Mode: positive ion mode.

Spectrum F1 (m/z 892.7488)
{"peak_list": [[67.0555,51],[71.0851,16,"C5H11+"],[91.0555,20],[105.0713,19],[109.1019,75,"C8H13+"],[118.0726,10],[123.1157,11,"C9H15+"],[137.1321,12,"C10H17+"],[147.1172,20,"C11H15+"],[149.1294,19],[175.1443,17],[215.1773,14],[225.1652,26],[239.2349,26],[285.2223,28,"C20H29O+"],[287.1999,15,"C19H27O2+"],[313.2745,25,"C19H37O3+"],[317.2476,9,"C21H33O2+"],[335.2578,29,"C21H35O3+"],[357.0641,12],[385.2728,15,"C25H37O3+"],[521.8416,10],[547.4740,100],[573.4927,95],[574.4884,22],[593.4563,36,"C39H61O4+"],[595.4679,13,"C39H63O4+"],[597.4893,29,"C39H65O4+"],[598.4955,16,"C39H66O4+•"],[603.4881,13,"C37H65NO5+•"],[619.4702,17,"C41H63O4+"],[619.5345,14,"C42H69NO2+•"],[620.5439,22],[622.4848,34,"C40H64NO4+"],[875.7133,42,"C57H95O6+"],[892.7437,22,"C57H98NO6+ (precursor)"]]}
Which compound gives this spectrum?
Composition C57H98NO6+; not identified further. Class: Glycerolipids. Confidence 0.91. It comes off at 456 s.

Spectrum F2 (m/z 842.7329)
{"peak_list": [[69.0707,51,"C5H9+"],[121.1014,30,"C9H13+"],[213.1630,30,"C16H21+"],[233.1867,14],[243.2137,32],[317.2485,38,"C21H33O2+"],[335.2641,25],[523.4722,56,"C33H63O4+"],[524.4752,29],[543.4489,59],[544.4438,25],[545.4534,55,"C35H61O4+"],[547.4743,8,"C35H63O4+"],[549.4818,15],[569.4521,100,"C37H61O4+"],[570.4619,16,"C37H62O4+•"],[571.4706,37,"C37H63O4+"],[575.5111,29],[577.5218,33],[598.4829,25,"C38H64NO4+"],[825.7086,33]]}
Which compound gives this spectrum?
Composition C53H96NO6+; not identified further. Class: Glycerolipids. Confidence 1.00. It comes off at 459 s.

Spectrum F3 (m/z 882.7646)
{"peak_list": [[109.1017,78,"C8H13+"],[197.0803,54,"C10H13O4+"],[311.2580,21,"C19H35O3+"],[339.2825,17],[496.4432,35],[558.4563,17],[583.4662,33],[587.5016,100,"C38H67O4+"],[597.4909,36,"C39H65O4+"],[602.1757,25],[640.6116,63,"C44H80O2+•"],[865.7198,79],[866.7309,27,"C56H98O6+•"]]}
Identity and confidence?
Ion C56H100NO6+, likely [M+NH4]+ of C56H96O6; structure open. Confidence 1.00. It comes off at 462 s.

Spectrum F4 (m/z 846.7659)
{"peak_list": [[67.0531,3],[79.0536,15,"C6H7+"],[81.0696,14,"C6H9+"],[93.0718,4],[96.0892,6],[109.1018,5,"C8H13+"],[133.1022,4],[147.1183,9],[189.1644,4],[243.2115,6,"C18H27+"],[245.2243,5],[261.2231,8],[285.2415,3],[293.2275,5,"C22H29+"],[311.2534,7],[313.2740,10,"C19H37O3+"],[341.2816,4],[414.8361,7],[479.4104,4],[523.4721,4,"C33H63O4+"],[545.4488,6],[547.4720,40,"C35H63O4+"],[548.4739,4],[549.4908,63,"C35H65O4+"],[550.4921,3],[551.5042,49,"C35H67O4+"],[552.5113,6],[571.4757,5],[573.4906,100,"C37H65O4+"],[574.4933,25],[575.5055,44,"C37H67O4+"],[576.5004,7],[577.5208,9,"C37H69O4+"],[589.5123,9],[601.5197,10,"C39H69O4+"],[829.7181,9]]}
What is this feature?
[M+NH4]+ of TG 50:3, C53H96O6 (rule-based lipid annotation). It comes off at 470 s.

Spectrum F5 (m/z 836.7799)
{"peak_list": [[81.0703,3],[251.2407,6],[537.4844,28,"C34H65O4+"],[539.7909,2],[551.5084,23],[563.5012,100,"C36H67O4+"],[565.5132,15],[577.5168,15,"C37H69O4+"],[579.5247,10]]}
Best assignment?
Level 3: TG 49:1 | C52H98O6 | [M+NH4]+. It comes off at 478 s.

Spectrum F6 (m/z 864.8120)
{"peak_list": [[223.0865,8],[367.3196,11,"C23H43O3+"],[493.8200,14],[537.4896,7,"C34H65O4+"],[551.5050,10,"C35H67O4+"],[563.4982,26],[564.4965,7,"C35H66NO4+"],[565.5182,40,"C36H69O4+"],[577.5218,19,"C37H69O4+"],[579.5327,19,"C37H71O4+"],[590.5068,7],[591.5394,33],[592.5305,11,"C37H70NO4+"],[593.5499,5,"C38H73O4+"],[664.4505,9],[847.7691,5,"C54H103O6+"],[864.8024,100,"C54H106NO6+ (precursor)"]]}
Annotation?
Composition C54H106NO6+; not identified further. Class: Glycerolipids. Confidence 1.00. It comes off at 485 s.

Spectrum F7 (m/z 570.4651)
{"peak_list": [[87.0426,15],[89.0588,26,"C4H9O2+"],[125.0602,17,"C7H9O2+"],[133.0837,9],[177.1107,19,"C8H17O4+"],[183.0988,6],[190.0927,9],[207.0968,12],[221.1399,22,"C13H19NO2+•"],[327.2007,13,"C14H31O8+"],[371.2267,100,"C16H35O9+"],[372.2273,8],[553.4272,16,"C29H61O9+"]]}
Identity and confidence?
Composition C29H64NO9+; not identified further. Confidence 0.96. It comes off at 568 s.

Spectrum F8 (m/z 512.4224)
{"peak_list": [[89.0602,10,"C4H9O2+"],[133.0874,50],[211.0238,14],[239.1542,8],[327.1995,100,"C14H31O8+"],[327.2276,22],[353.0616,11],[407.3358,15,"C22H47O6+"],[426.2757,11],[495.3885,24,"C26H55O8+"],[496.3969,5],[512.4214,17]]}
What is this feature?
Ion C26H58NO8+, likely [M+NH4]+ of C26H54O8; structure open. Confidence 0.93. It comes off at 594 s.
Possible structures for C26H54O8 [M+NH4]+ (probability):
Dodecylheptaglycol, CCCCCCCCCCCCOCCOCCOCCOCCOCCOCCOCCO (0.17)
CCCCCCCCCCC(C)OCCOCCOCCOCCOCCOCCOCCO (in silico) (0.07)
CCCCCCCC(CCCC)OCCOCCOCCOCCOCCOCCOCCO (0.06)
not listed (0.70)

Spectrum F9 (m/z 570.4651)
{"peak_list": [[85.0290,12,"C4H5O2+"],[85.1027,5],[89.0610,30],[125.0943,20],[159.1054,8],[175.1109,5,"C12H15O+"],[177.1105,42],[265.1665,16,"C15H23NO3+•"],[283.1730,10,"C12H27O7+"],[321.2468,9],[327.2015,6,"C14H31O8+"],[371.2274,98,"C16H35O9+"],[553.4318,11,"C29H61O9+"],[570.4572,100,"C29H64NO9+ (precursor)"]]}
Which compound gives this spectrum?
Ion C29H64NO9+, likely [M+NH4]+ of C29H60O9; structure open. Confidence 0.94. It comes off at 657 s.
Possible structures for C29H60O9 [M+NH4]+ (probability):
CCCCCCCCCCCC(C)OCCOCCOCCOCCOCCOCCOCCOCCO (0.10)
CCCCCCCCCCCCCOCCOCCOCCOCCOCCOCCOCCOCCO (0.10)
CC(C)CCCCCCCCCCOCCOCCOCCOCCOCCOCCOCCOCCO (0.03)
not listed (0.77)

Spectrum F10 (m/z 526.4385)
{"peak_list": [[73.0646,10,"C4H9O+"],[83.0475,12],[89.0593,100],[133.0876,28],[138.0863,9],[283.1787,15],[319.2624,10],[327.1988,26,"C14H31O8+"],[362.0117,4],[393.2071,8],[420.3342,12]]}
Identity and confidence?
Composition C27H60NO8+; not identified further. Class: Organooxygen compounds. Confidence 0.98. It comes off at 673 s.

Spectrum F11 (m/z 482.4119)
{"peak_list": [[89.0598,90],[133.0854,78],[151.0956,16,"C6H15O4+"],[177.1109,21],[213.1124,20,"C11H17O4+"],[223.1277,18],[265.1616,25],[283.1759,100,"C12H27O7+"],[465.3831,8]]}
Which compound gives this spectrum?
Ion C25H56NO7+, likely [M+NH4]+ of C25H52O7; structure open. Class: Organooxygen compounds. Confidence 0.90. It comes off at 691 s.
Possible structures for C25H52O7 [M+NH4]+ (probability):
CCCCCCCCCCCCCOCCOCCOCCOCCOCCOCCO (0.28)
CCCCCCCCCCCC(C)OCCOCCOCCOCCOCCOCCO (in silico) (0.06)
not listed (0.66)

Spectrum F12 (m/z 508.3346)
{"peak_list": [[73.0653,67,"C4H9O+"],[75.0427,10],[105.0717,24],[117.0895,9],[118.0945,8],[135.0809,32,"C9H11O+"],[147.0792,10,"C10H11O+"],[173.0956,38,"C12H13O+"],[175.1136,6],[191.1105,9],[209.1172,100,"C12H17O3+"],[251.1644,31,"C15H23O3+"],[252.1712,21,"C15H24O3+•"],[342.2447,7,"C22H32NO2+"]]}
Identity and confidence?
Ion C28H46NO7+, likely [M+NH4]+ of C28H42O7; structure open. Class: Benzene and substituted derivatives. Confidence 0.95. It comes off at 793 s.
Possible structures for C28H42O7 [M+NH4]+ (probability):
COCC(C)OCC(O)COc1ccc(C(C)(C)c2ccc(OCC(O)COC(C)C)cc2)cc1 (in silico) (0.16)
not listed (0.84)

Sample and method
MS platform: 6560 Q-TOF LC/MS
Study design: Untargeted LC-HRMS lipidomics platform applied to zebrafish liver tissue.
Run type: pooled QC
Study: Lipidomics of zebrafish liver tissues
Keywords: lipidomics
